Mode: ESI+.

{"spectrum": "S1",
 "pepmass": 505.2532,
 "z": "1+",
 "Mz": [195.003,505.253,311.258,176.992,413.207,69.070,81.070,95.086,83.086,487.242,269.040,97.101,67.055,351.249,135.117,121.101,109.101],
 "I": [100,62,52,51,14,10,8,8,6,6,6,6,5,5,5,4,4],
 "label": ["C3H9NaO6P+","C22H43NaO9P+ (precursor)","C19H35O3+ (C3H8NaO6P lost)","C3H7NaO5P+","C19H35NaO6P+ (C3H8O3 lost)","C5H9+","C6H9+","C7H11+","C6H11+","C22H41NaO8P+ (H2O lost)","C6H15NaO8P+","C7H13+","C5H7+","","C10H15+","C9H13+","C8H13+"]}
Assignment: [M+Na]+ of LPG 16:1, C22H43O9P. It comes off at 5.9 min.

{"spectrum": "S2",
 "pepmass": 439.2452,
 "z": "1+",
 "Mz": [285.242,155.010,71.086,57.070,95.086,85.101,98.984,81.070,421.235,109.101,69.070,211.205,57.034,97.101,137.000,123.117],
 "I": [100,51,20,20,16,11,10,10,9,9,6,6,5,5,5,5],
 "label": ["C17H33O3+ (C3H7O5P lost)","C3H8O5P+","C5H11+","C4H9+","C7H11+","C6H13+","H4O4P+","C6H9+","C20H38O7P+ (H2O lost)","C8H13+","C5H9+","C14H27O+","C3H5O+","C7H13+","C3H6O4P+","C9H15+"]}
Assignment: Composition C20H40O8P+; not identified further. Class: Glycerophospholipids. It comes off at 5.7 min.

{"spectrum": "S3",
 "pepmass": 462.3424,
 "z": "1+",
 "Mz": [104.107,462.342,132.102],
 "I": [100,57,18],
 "label": ["C5H14NO+","C24H48NO7+ (precursor)","C6H14NO2+"]}
Assignment: Composition C24H48NO7+; not identified further. It comes off at 6.0 min.

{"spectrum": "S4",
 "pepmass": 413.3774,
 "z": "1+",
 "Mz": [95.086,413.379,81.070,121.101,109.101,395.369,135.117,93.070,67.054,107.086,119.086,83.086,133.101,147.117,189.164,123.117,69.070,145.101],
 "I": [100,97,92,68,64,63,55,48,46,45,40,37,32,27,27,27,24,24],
 "label": ["C7H11+","C29H49O+ (precursor)","C6H9+","C9H13+","C8H13+","","C10H15+","C7H9+","C5H7+","C8H11+","C9H11+","C6H11+","C10H13+","C11H15+","C14H21+","C9H15+","C5H9+","C11H13+"]}
Assignment: Likely formula C29H48O ([M+H]+, ion C29H49O+). Class: Steroids and steroid derivatives. It comes off at 5.3 min.

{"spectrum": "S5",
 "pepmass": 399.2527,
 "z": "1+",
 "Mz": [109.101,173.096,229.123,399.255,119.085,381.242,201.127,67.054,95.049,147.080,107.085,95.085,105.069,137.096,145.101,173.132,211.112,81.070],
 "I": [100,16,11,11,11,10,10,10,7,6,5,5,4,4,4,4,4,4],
 "label": ["C8H13+","C12H13O+","C15H17O2+ (C10H18O2 lost)","C25H35O4+ (precursor)","C9H11+","C25H33O3+ (H2O lost)","C14H17O+ (C11H18O3 lost)","C5H7+","C6H7O+","C10H11O+","C8H11+","C7H11+","C8H9+","C9H13O+","C11H13+","C13H17+","C15H15O+ (C10H20O3 lost)","C6H9+"]}
Assignment: Composition C25H35O4+; not identified further. Class: Prenol lipids. It comes off at 5.9 min.

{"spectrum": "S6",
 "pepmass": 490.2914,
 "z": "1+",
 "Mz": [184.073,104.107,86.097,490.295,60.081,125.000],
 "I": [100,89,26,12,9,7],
 "label": ["C5H15NO4P+","C5H14NO+","C5H12N+","C24H45NO7P+ (precursor)","C3H10N+","C2H6O4P+"]}
Assignment: [M+H]+ of LPC 16:3, C24H44NO7P (rule-based lipid annotation). Double-bond position and branching are not determined. It comes off at 5.3 min.

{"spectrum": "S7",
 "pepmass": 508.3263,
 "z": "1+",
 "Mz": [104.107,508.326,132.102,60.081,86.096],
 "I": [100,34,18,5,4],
 "label": ["C5H14NO+","C28H46NO7+ (precursor)","C6H14NO2+","C3H10N+","C5H12N+"]}
Assignment: Composition C28H46NO7+; not identified further. It comes off at 5.6 min.

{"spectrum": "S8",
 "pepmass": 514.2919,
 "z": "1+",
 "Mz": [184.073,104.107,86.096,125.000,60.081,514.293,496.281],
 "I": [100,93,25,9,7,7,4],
 "label": ["C5H15NO4P+","C5H14NO+","C5H12N+","C2H6O4P+","C3H10N+","C26H45NO7P+ (precursor)","C26H43NO6P+ (H2O lost)"]}
Assignment: lysophosphatidylcholine; LPC 18:5; C26H44NO7P; [M+H]+. It comes off at 5.4 min.

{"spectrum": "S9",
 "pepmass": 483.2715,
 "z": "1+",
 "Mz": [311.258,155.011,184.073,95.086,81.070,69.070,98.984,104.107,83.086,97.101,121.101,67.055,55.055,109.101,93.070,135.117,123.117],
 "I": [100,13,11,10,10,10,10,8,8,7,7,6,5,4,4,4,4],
 "label": ["C19H35O3+ (C3H9O6P lost)","C3H8O5P+","C9H12O4+•","C7H11+","C6H9+","C5H9+","H4O4P+","","C6H11+","C7H13+","C9H13+","C5H7+","C4H7+","C8H13+","C7H9+","C10H15+","C9H15+"]}
Assignment: Likely formula C22H43O9P ([M+H]+, ion C22H44O9P+). Class: Glycerophospholipids. It comes off at 5.9 min.

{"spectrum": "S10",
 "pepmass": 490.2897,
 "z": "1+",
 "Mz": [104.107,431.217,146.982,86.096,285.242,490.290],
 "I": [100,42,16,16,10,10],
 "label": ["C5H14NO+","C19H37NaO7P+ (C3H9N lost)","C2H5NaO4P+","C5H12N+","C17H33O3+","C22H46NNaO7P+ (precursor)"]}
Assignment: LPC 14:0, C22H46NO7P, [M+Na]+ (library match). Class: lysophosphatidylcholine. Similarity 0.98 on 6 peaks. It comes off at 5.7 min.

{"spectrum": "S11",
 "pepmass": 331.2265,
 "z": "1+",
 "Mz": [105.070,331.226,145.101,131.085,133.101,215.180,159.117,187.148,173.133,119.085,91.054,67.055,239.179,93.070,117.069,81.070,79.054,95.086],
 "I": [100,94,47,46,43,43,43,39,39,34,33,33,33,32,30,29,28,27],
 "label": ["C8H9+","C21H31O3+ (precursor)","C11H13+ (C10H18O3 lost)","C10H11+","C10H13+ (C11H18O3 lost)","C16H23+ (C5H8O3 lost)","C12H15+ (C9H16O3 lost)","C14H19+ (C7H12O3 lost)","C13H17+ (C8H14O3 lost)","C9H11+","C7H7+","C5H7+","","C7H9+","C9H9+","C6H9+","C6H7+","C7H11+"]}
Assignment: Level 3: related to FA 22:6, with +O -CH2 (+1.9793 Da). Likely C21H30O3, observed as [M+H]+. The formula is firmer than the structure. It comes off at 5.7 min.

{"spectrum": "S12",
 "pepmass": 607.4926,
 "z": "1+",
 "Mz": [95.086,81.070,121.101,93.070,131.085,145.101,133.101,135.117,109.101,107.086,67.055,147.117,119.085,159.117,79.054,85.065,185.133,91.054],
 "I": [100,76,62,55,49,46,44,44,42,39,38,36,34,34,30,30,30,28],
 "label": ["C7H11+","C6H9+","C9H13+","C7H9+","C10H11+","C11H13+","C10H13+","C10H15+","C8H13+","C8H11+","C5H7+","C11H15+","C9H11+","C12H15+","C6H7+","C5H9O+","C14H17+","C7H7+"]}
Assignment: Formula only (level 4): C37H66O6, [M+H]+. It comes off at 5.3 min.

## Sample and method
Source given for the study: environmental samples
Instrument: Q Exactive
Study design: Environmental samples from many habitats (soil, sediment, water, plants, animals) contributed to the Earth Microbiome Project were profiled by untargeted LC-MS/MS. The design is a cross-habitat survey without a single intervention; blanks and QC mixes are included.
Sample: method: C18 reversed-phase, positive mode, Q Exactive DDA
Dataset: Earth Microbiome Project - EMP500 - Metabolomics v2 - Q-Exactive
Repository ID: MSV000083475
